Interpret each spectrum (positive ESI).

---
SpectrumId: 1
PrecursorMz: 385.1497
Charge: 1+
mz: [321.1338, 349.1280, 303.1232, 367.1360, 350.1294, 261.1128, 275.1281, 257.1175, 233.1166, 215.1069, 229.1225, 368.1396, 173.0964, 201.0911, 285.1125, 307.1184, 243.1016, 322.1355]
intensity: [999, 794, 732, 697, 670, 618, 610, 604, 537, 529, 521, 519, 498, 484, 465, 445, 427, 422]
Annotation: C18H25O9+; most likely C18H24O9 as [M+H]+. No structure assigned. RT = 294 s.
Peak assignments: 349.1280 C18H21O7+; 321.1338 C17H21O6+; 307.1184 C16H19O6+; 303.1232 C17H19O5+; 285.1125 C17H17O4+; 275.1281 C16H19O4+; 261.1128 C15H17O4+; 257.1175 C16H17O3+; 243.1016 C15H15O3+; 233.1166 C14H17O3+; 229.1225 C15H17O2+; 215.1069 C14H15O2+; 201.0911 C13H13O2+; 173.0964 C12H13O+

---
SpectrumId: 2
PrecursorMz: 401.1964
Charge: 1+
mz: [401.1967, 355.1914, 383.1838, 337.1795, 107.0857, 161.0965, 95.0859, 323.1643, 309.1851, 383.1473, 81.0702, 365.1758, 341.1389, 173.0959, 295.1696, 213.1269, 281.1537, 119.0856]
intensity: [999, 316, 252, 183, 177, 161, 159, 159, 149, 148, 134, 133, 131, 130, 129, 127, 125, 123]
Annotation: The ion is C23H29O6+. RT = 456 s.
Peak assignments: 401.1967 C23H29O6+ (precursor); 365.1758 C23H25O4+; 355.1914 C22H27O4+; 341.1389 C20H21O5+; 337.1795 C22H25O3+; 323.1643 C21H23O3+; 309.1851 C21H25O2+; 295.1696 C20H23O2+; 281.1537 C19H21O2+; 213.1269 C15H17O+; 173.0959 C12H13O+; 161.0965 C11H13O+; 119.0856 C9H11+; 107.0857 C8H11+; 95.0859 C7H11+; 81.0702 C6H9+

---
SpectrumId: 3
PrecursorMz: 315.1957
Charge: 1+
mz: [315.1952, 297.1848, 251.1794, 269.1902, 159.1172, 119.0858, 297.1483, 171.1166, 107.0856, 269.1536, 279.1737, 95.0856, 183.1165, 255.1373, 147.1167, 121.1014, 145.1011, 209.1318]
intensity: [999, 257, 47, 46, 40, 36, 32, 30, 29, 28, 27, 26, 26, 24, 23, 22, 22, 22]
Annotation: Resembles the [M+H]+ spectrum of 3,8,12,16-tetramethyl-7,18-dioxatricyclo[13.3.0.06,8]octadeca-2,11,15-trien-17-one (CC1=CCCC2(C)OC2CCC(C)=CC2OC(=O)C(C)=C2CC1, m/z 317.2111); the precursor differs by -H2. So [M+H]+ of C20H26O3. The formula is firmer than the structure. RT = 529 s.
Peak assignments: 315.1952 C20H27O3+ (precursor); 297.1848 C20H25O2+; 269.1902 C19H25O+; 251.1794 C19H23+; 209.1318 C16H17+; 183.1165 C14H15+; 171.1166 C13H15+; 159.1172 C12H15+; 147.1167 C11H15+; 145.1011 C11H13+; 121.1014 C9H13+; 119.0858 C9H11+; 107.0856 C8H11+; 95.0856 C7H11+

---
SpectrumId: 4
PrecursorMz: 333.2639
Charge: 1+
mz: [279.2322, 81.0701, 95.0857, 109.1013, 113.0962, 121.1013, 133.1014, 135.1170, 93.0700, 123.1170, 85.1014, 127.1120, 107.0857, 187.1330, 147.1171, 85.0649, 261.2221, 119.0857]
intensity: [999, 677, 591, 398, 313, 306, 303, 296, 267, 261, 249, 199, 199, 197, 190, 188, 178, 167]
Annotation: The ion is C18H37O5+. Likely class: Fatty Acyls. RT = 536 s.
Peak assignments: 279.2322 C18H31O2+; 261.2221 C18H29O+; 187.1330 C10H19O3+; 147.1171 C11H15+; 135.1170 C10H15+; 133.1014 C10H13+; 127.1120 C8H15O+; 123.1170 C9H15+; 121.1013 C9H13+; 119.0857 C9H11+; 113.0962 C7H13O+; 109.1013 C8H13+; 107.0857 C8H11+; 95.0857 C7H11+; 93.0700 C7H9+; 85.1014 C6H13+; 85.0649 C5H9O+; 81.0701 C6H9+

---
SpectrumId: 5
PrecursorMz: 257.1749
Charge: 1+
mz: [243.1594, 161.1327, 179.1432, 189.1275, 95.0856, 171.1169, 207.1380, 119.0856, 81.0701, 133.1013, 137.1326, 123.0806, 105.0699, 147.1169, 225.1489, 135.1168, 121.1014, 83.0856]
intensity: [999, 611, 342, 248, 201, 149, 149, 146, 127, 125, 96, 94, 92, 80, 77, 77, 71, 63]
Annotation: The ion is C14H25O4+. RT = 578 s.
Peak assignments: 243.1594 C13H23O4+; 225.1489 C13H21O3+; 207.1380 C13H19O2+; 189.1275 C13H17O+; 179.1432 C12H19O+; 171.1169 C13H15+; 161.1327 C12H17+; 147.1169 C11H15+; 137.1326 C10H17+; 135.1168 C10H15+; 133.1013 C10H13+; 123.0806 C8H11O+; 121.1014 C9H13+; 119.0856 C9H11+; 105.0699 C8H9+; 95.0856 C7H11+; 83.0856 C6H11+; 81.0701 C6H9+

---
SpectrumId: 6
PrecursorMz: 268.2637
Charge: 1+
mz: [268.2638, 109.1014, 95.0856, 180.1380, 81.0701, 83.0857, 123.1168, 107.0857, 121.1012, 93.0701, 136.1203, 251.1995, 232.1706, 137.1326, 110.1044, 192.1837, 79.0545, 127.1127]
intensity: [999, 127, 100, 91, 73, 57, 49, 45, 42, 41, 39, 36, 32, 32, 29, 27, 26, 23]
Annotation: The ion is C17H34NO+. RT = 579 s.
Peak assignments: 268.2638 C17H34NO+ (precursor); 137.1326 C10H17+; 127.1127 C8H15O+; 123.1168 C9H15+; 121.1012 C9H13+; 109.1014 C8H13+; 107.0857 C8H11+; 95.0856 C7H11+; 93.0701 C7H9+; 83.0857 C6H11+; 81.0701 C6H9+; 79.0545 C6H7+

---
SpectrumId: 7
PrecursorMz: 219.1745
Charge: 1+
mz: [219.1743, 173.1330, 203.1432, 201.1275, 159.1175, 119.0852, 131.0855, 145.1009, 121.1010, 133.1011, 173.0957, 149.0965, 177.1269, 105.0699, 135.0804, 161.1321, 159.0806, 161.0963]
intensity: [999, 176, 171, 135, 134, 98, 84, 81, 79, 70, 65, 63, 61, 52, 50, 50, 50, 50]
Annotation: The ion is C15H23O+. RT = 587 s.
Peak assignments: 219.1743 C15H23O+ (precursor); 203.1432 C14H19O+; 177.1269 C12H17O+; 173.1330 C13H17+; 161.1321 C12H17+; 161.0963 C11H13O+; 159.1175 C12H15+; 149.0965 C10H13O+; 145.1009 C11H13+; 135.0804 C9H11O+; 133.1011 C10H13+; 131.0855 C10H11+; 121.1010 C9H13+; 119.0852 C9H11+; 105.0699 C8H9+

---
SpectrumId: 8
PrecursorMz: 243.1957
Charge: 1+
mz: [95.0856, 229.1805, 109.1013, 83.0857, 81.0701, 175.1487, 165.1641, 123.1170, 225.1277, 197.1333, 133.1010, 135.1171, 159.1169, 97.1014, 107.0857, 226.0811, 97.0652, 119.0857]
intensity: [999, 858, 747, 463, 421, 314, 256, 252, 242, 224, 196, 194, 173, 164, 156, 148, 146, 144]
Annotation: C14H27O3+; most likely C14H26O3 as [M+H]+. No structure assigned. RT = 616 s.
Ranked candidates for C14H26O3 [M+H]+: methyl 11-oxotridecanoate, CCC(=O)CCCCCCCCCC(=O)OC: 13%; not listed: 87%
Peak assignments: 229.1805 C13H25O3+; 175.1487 C13H19+; 165.1641 C12H21+; 159.1169 C12H15+; 133.1010 C10H13+; 123.1170 C9H15+; 119.0857 C9H11+; 109.1013 C8H13+; 107.0857 C8H11+; 97.1014 C7H13+; 97.0652 C6H9O+; 95.0856 C7H11+; 83.0857 C6H11+; 81.0701 C6H9+

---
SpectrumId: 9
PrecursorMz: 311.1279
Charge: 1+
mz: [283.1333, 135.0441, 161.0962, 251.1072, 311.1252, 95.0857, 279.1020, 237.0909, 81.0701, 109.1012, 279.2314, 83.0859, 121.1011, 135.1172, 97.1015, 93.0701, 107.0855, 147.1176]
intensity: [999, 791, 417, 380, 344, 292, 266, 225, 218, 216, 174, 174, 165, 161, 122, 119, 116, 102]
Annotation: The ion is C19H19O4+. RT = 624 s.
Peak assignments: 311.1252 C19H19O4+ (precursor); 283.1333 C18H19O3+; 279.1020 C18H15O3+; 251.1072 C17H15O2+; 237.0909 C16H13O2+; 161.0962 C11H13O+; 147.1176 C11H15+; 135.0441 C8H7O2+; 121.1011 C9H13+; 109.1012 C8H13+; 107.0855 C8H11+; 97.1015 C7H13+; 95.0857 C7H11+; 93.0701 C7H9+; 83.0859 C6H11+; 81.0701 C6H9+

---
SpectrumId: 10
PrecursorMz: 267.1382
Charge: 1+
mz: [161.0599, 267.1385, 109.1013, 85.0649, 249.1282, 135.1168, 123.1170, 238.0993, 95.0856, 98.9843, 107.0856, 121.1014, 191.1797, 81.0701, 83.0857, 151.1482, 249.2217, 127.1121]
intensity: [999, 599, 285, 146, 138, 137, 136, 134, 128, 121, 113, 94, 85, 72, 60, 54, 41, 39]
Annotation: The ion is C18H19O2+. RT = 626 s.
Peak assignments: 267.1385 C18H19O2+ (precursor); 249.1282 C18H17O+; 238.0993 C16H14O2+•; 161.0599 C10H9O2+; 135.1168 C10H15+; 121.1014 C9H13+; 109.1013 C8H13+; 107.0856 C8H11+; 95.0856 C7H11+; 85.0649 C5H9O+; 83.0857 C6H11+; 81.0701 C6H9+

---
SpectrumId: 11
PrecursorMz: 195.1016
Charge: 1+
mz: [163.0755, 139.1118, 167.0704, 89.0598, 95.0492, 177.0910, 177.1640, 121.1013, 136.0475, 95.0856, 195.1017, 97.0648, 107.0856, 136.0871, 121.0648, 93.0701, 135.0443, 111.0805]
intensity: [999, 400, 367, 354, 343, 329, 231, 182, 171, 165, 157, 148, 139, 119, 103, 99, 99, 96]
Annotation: The ion is C11H15O3+. RT = 629 s.
Peak assignments: 195.1017 C11H15O3+ (precursor); 177.0910 C11H13O2+; 167.0704 C9H11O3+; 163.0755 C10H11O2+; 139.1118 C9H15O+; 135.0443 C8H7O2+; 121.1013 C9H13+; 121.0648 C8H9O+; 111.0805 C7H11O+; 107.0856 C8H11+; 97.0648 C6H9O+; 95.0856 C7H11+; 95.0492 C6H7O+; 93.0701 C7H9+

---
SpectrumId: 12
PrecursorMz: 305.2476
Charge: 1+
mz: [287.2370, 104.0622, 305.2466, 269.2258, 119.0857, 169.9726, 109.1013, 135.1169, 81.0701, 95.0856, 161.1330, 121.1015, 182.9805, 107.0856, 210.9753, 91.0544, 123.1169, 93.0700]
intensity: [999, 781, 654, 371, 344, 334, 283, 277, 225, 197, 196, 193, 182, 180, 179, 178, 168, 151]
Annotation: The ion is C20H33O2+. RT = 649 s.
Peak assignments: 305.2466 C20H33O2+ (precursor); 287.2370 C20H31O+; 269.2258 C20H29+; 161.1330 C12H17+; 135.1169 C10H15+; 123.1169 C9H15+; 121.1015 C9H13+; 119.0857 C9H11+; 109.1013 C8H13+; 107.0856 C8H11+; 104.0622 C8H8+•; 95.0856 C7H11+; 93.0700 C7H9+; 91.0544 C7H7+; 81.0701 C6H9+

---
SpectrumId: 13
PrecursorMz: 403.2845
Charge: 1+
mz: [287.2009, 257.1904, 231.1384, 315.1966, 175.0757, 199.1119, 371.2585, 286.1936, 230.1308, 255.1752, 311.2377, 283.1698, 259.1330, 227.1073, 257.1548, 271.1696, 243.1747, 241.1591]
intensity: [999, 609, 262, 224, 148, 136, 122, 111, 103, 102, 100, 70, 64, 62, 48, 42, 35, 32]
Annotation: The ion is C25H39O4+. RT = 679 s.
Peak assignments: 371.2585 C24H35O3+; 315.1966 C20H27O3+; 311.2377 C22H31O+; 287.2009 C19H27O2+; 286.1936 C19H26O2+•; 271.1696 C18H23O2+; 259.1330 C16H19O3+; 257.1904 C18H25O+; 257.1548 C17H21O2+; 255.1752 C18H23O+; 231.1384 C15H19O2+; 230.1308 C15H18O2+•; 199.1119 C14H15O+; 175.0757 C11H11O2+

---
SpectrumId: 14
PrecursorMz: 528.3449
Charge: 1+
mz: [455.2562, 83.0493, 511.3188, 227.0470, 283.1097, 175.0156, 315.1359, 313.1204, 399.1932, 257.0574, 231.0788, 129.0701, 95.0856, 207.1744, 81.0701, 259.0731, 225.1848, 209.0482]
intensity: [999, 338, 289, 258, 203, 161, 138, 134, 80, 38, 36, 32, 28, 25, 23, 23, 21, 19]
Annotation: C28H51NO6P+; most likely C28H47O6P as [M+NH4]+. No structure assigned. RT = 689 s.
Peak assignments: 511.3188 C28H48O6P+; 455.2562 C24H40O6P+; 399.1932 C20H32O6P+; 315.1359 C15H24O5P+; 313.1204 C15H22O5P+; 283.1097 C14H20O4P+; 227.0470 C10H12O4P+; 175.0156 C6H8O4P+; 83.0493 C5H7O+

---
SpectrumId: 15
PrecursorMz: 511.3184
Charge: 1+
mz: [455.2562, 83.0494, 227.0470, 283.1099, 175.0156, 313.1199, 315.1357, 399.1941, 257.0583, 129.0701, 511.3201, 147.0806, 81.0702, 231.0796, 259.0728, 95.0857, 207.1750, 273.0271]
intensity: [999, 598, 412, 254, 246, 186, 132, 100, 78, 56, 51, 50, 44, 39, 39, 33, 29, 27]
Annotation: The ion is C28H48O6P+. This ion alone may not settle the call. RT = 689 s.
Peak assignments: 511.3201 C28H48O6P+ (precursor); 455.2562 C24H40O6P+; 399.1941 C20H32O6P+; 315.1357 C15H24O5P+; 313.1199 C15H22O5P+; 283.1099 C14H20O4P+; 257.0583 C11H14O5P+; 227.0470 C10H12O4P+; 175.0156 C6H8O4P+; 147.0806 C10H11O+; 129.0701 C10H9+; 83.0494 C5H7O+; 81.0702 C6H9+

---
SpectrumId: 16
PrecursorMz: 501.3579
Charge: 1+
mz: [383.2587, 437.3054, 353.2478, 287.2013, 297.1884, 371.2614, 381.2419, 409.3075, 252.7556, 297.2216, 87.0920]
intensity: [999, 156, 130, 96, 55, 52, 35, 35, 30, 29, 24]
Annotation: The ion is C31H49O5+. RT = 710 s.
Peak assignments: 437.3054 C29H41O3+; 383.2587 C25H35O3+; 353.2478 C24H33O2+; 287.2013 C19H27O2+

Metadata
Source given for the study: environmental samples
MS platform: Q Exactive
Sample: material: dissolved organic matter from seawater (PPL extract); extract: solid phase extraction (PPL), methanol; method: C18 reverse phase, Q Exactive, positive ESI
Title: Lab ETNP 2017 and 2018
MassIVE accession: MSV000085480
